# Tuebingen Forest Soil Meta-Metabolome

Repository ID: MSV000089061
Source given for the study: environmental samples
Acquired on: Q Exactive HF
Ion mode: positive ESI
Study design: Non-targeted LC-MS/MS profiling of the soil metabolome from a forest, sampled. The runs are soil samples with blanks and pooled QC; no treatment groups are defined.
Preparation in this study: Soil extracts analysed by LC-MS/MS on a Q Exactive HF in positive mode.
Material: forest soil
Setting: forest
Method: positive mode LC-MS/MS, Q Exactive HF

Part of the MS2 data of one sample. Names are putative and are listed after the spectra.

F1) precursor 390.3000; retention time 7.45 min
top at m/z 74.0970 [C4H12N+].
high at m/z 331.2245.
mid at m/z 57.0706 [C4H9+],60.0451 [C2H6NO+],75.1002,149.0227 [C8H5O3+],179.0622,332.2266,333.1608.
low at m/z 123.1167 [C9H15+].
F2) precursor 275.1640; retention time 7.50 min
top at m/z 275.1641 [C17H23O3+ (precursor)].
high at m/z 81.0704 [C6H9+ loss of C11H14O3],93.0703 [C7H9+ loss of C10H14O3],121.0286 [C7H5O2+ loss of C10H18O],121.1012.
mid at m/z 69.0703 [C5H9+],73.0288 [C3H5O2+],79.0547 [C6H7+ loss of C11H16O3],95.0857 [C7H11+ loss of C10H12O3],105.0699 [C8H9+ loss of C9H14O3],107.0494 [C7H7O+ loss of C10H16O2],107.0855 [C8H11+ loss of C9H12O3],109.0650 [C7H9O+ loss of C10H14O2],109.1014 [C8H13+ loss of C9H10O3],119.0856 [C9H11+ loss of C8H12O3],121.0648 [C8H9O+ loss of C9H14O2],133.1012,137.0592 [C8H9O2+ loss of C9H14O],145.1009 [C11H13+ loss of C6H10O3],147.0803 [C10H11O+ loss of C7H12O2],147.1168 [C11H15+ loss of C6H8O3],149.0595 [C9H9O2+ loss of C8H14O],159.0803 [C11H11O+ loss of C6H12O2],159.1168 [C12H15+ loss of C5H8O3],161.0591 [C10H9O2+ loss of C7H14O],161.0961 [C11H13O+ loss of C6H10O2],171.0795,173.0958 [C12H13O+ loss of C5H10O2],175.1118 [C12H15O+ loss of C5H8O2],187.0751 [C12H11O2+ loss of C5H12O],187.1111 [C13H15O+ loss of C4H8O2],197.0960 [C14H13O+ loss of C3H10O2],215.1427 [C15H19O+ loss of C2H4O2],217.1221 [C14H17O2+ loss of C3H6O],229.1579,239.1429 [C17H19O+ loss of 2 H2O].
F3) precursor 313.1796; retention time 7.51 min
top at m/z 283.1688 [C19H23O2+ loss of CH2O],313.1795 [C20H25O3+ (precursor)].
high at m/z 229.1221 [C15H17O2+ loss of C5H8O],241.1223 [C16H17O2+ loss of C4H8O].
mid at m/z 74.0969,81.0703 [C6H9+],87.0447 [C4H7O2+],95.0858 [C7H11+],187.0749 [C12H11O2+ loss of C8H14O],187.1119 [C13H15O+ loss of C7H10O2],213.0911 [C14H13O2+ loss of C6H12O],213.1276 [C15H17O+ loss of C5H8O2],215.1066 [C14H15O2+ loss of C6H10O],225.1269 [C16H17O+ loss of C4H8O2],230.1256,240.1133,242.1257,243.1369,252.1144 [C17H16O2+•],253.1218 [C17H17O2+ loss of C3H8O],255.1370,267.1374 [C18H19O2+ loss of C2H6O],267.1740 [C19H23O+ loss of CH2O2],269.1895 [C19H25O+ loss of CO2],271.1321,280.1463 [C19H20O2+•],284.1726,285.1821,295.1685,296.1716,298.1567.
low at m/z 133.1010,147.0803 [C10H11O+ loss of C10H14O2],254.1259,255.1745 [C18H23O+ loss of C2H2O2],266.1304.

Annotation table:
F1 (390.3000): Composition C24H40NO3+; not identified further.
F2 (275.1640): Composition C17H23O3+; not identified further.
F3 (313.1796): Composition C20H25O3+; not identified further.
